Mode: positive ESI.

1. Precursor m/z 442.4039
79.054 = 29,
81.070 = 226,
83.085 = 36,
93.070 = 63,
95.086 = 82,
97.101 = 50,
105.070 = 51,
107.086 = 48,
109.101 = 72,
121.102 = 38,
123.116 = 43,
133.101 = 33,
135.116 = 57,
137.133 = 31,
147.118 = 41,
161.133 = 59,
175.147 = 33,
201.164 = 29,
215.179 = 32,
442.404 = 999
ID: Ion formula probably C30H52NO+. RT 22.4 min.
Assigned peaks: 79.054 C6H7+ | 81.070 C6H9+ | 83.085 C6H11+ | 93.070 C7H9+ | 95.086 C7H11+ | 97.101 C7H13+ | 105.070 C8H9+ | 107.086 C8H11+ | 109.101 C8H13+ | 121.102 C9H13+ | 123.116 C9H15+ | 133.101 C10H13+ | 135.116 C10H15+ | 137.133 C10H17+ | 161.133 C12H17+ | 201.164 C15H21+ | 215.179 C16H23+ | 442.404 C30H52NO+ precursor

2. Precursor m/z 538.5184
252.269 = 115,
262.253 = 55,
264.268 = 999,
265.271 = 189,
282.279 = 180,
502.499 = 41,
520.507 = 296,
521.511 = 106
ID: Head-group and chain ions give ceramide: Cer 18:1;O2/16:0, C34H67NO3, [M+H]+. RT 22.4 min.
Assigned peaks: 252.269 C17H34N+ | 262.253 C18H32N+ | 264.268 C18H34N+ | 282.279 C18H36NO+ | 502.499 C34H64NO+ loss of 2 H2O

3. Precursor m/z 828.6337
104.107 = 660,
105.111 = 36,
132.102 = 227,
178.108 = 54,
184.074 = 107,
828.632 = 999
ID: Ion formula probably C50H86NO8+. RT 22.6 min.
Assigned peaks: 104.107 C5H14NO+ | 132.102 C6H14NO2+ | 178.108 C7H16NO4+ | 184.074 C9H12O4+• | 828.632 C50H86NO8+ precursor

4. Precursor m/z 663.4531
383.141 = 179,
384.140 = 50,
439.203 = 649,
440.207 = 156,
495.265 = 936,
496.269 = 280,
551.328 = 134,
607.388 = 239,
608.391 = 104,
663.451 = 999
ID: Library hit: Tris(2,4-di-tert-butylphenyl)phosphate; C42H63O4P; [M+H]+; CC(C)(C)c1ccc(OP(=O)(Oc2ccc(C(C)(C)C)cc2C(C)(C)C)Oc2ccc(C(C)(C)C)cc2C(C)(C)C)c(C(C)(C)C)c1. Compound class: Organic phosphoric acids and derivatives. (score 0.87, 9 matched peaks). RT 22.7 min.
Assigned peaks: 383.141 C22H24O4P+ | 439.203 C26H32O4P+ | 551.328 C34H48O4P+ | 663.451 C42H64O4P+ precursor

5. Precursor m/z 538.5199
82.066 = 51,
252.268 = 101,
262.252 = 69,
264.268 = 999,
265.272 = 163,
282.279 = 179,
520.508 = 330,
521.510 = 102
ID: Lipid: Cer 18:1;O2/16:0 (C34H67NO3, [M+H]+). Double-bond positions are not determined. RT 22.5 min.
Assigned peaks: 82.066 C5H8N+ | 252.268 C17H34N+ | 264.268 C18H34N+ | 282.279 C18H36NO+

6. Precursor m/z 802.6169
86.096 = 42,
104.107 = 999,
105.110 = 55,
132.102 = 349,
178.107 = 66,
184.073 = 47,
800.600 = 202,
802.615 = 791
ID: Tentative: DGCC 38:5 (C48H83NO8, [M+H]+). Sum composition; the individual chains are not resolved. Class: DGCC betaine lipid. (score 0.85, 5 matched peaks). RT 22.3 min.
Assigned peaks: 104.107 C5H14NO+ | 132.102 C6H14NO2+ | 178.107 C7H16NO4+ | 802.615 C48H84NO8+ precursor

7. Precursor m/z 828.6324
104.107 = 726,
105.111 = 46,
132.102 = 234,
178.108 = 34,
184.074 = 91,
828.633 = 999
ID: Ion formula probably C50H86NO8+. RT 22.6 min.
Assigned peaks: 104.107 C5H14NO+ | 132.102 C6H14NO2+ | 178.108 C7H16NO4+ | 184.074 C9H12O4+• | 828.633 C50H86NO8+ precursor

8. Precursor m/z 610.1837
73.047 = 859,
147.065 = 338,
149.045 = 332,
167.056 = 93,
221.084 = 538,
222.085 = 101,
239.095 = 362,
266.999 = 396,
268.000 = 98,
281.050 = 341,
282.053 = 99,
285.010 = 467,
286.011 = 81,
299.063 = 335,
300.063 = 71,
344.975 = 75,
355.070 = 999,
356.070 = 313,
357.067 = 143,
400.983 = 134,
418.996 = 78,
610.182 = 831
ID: Not annotated. RT 22.3 min.

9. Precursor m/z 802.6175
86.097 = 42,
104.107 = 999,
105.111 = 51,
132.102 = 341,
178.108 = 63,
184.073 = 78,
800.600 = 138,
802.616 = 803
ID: Ion C48H84NO8+, likely [M+H]+ of C48H83NO8; structure open. Likely class: Glycerolipids. RT 22.5 min.
Assigned peaks: 86.097 C5H12N+ | 104.107 C5H14NO+ | 132.102 C6H14NO2+ | 178.108 C7H16NO4+ | 802.616 C48H84NO8+ precursor

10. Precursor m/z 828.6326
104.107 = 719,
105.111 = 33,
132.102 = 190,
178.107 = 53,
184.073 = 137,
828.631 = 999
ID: Ion formula probably C50H86NO8+. RT 22.6 min.
Assigned peaks: 104.107 C5H14NO+ | 132.102 C6H14NO2+ | 178.107 C7H16NO4+ | 184.073 C9H12O4+• | 828.631 C50H86NO8+ precursor

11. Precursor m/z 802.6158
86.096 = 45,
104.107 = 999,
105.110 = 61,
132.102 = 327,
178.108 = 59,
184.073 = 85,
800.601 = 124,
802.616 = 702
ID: Ion C48H84NO8+, likely [M+H]+ of C48H83NO8; structure open. Likely class: Glycerolipids. RT 22.5 min.
Assigned peaks: 86.096 C5H12N+ | 104.107 C5H14NO+ | 132.102 C6H14NO2+ | 178.108 C7H16NO4+ | 802.616 C48H84NO8+ precursor

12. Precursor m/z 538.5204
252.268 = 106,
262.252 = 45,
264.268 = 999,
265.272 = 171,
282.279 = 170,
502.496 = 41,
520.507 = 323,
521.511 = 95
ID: Level 3: Cer 18:1;O2/16:0 | C34H67NO3 | [M+H]+. Double-bond positions are not determined. RT 22.4 min.
Assigned peaks: 252.268 C17H34N+ | 264.268 C18H34N+ | 282.279 C18H36NO+

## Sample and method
Source: Orbicella faveolata
MS platform: impact II
Study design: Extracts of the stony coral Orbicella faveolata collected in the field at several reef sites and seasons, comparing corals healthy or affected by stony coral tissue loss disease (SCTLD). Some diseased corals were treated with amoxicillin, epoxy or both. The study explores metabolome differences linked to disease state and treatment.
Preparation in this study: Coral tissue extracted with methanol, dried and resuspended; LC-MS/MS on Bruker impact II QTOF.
Health: SCTLD present
Material: coral tissue extract
Time: Winter
Setting: Sand
Data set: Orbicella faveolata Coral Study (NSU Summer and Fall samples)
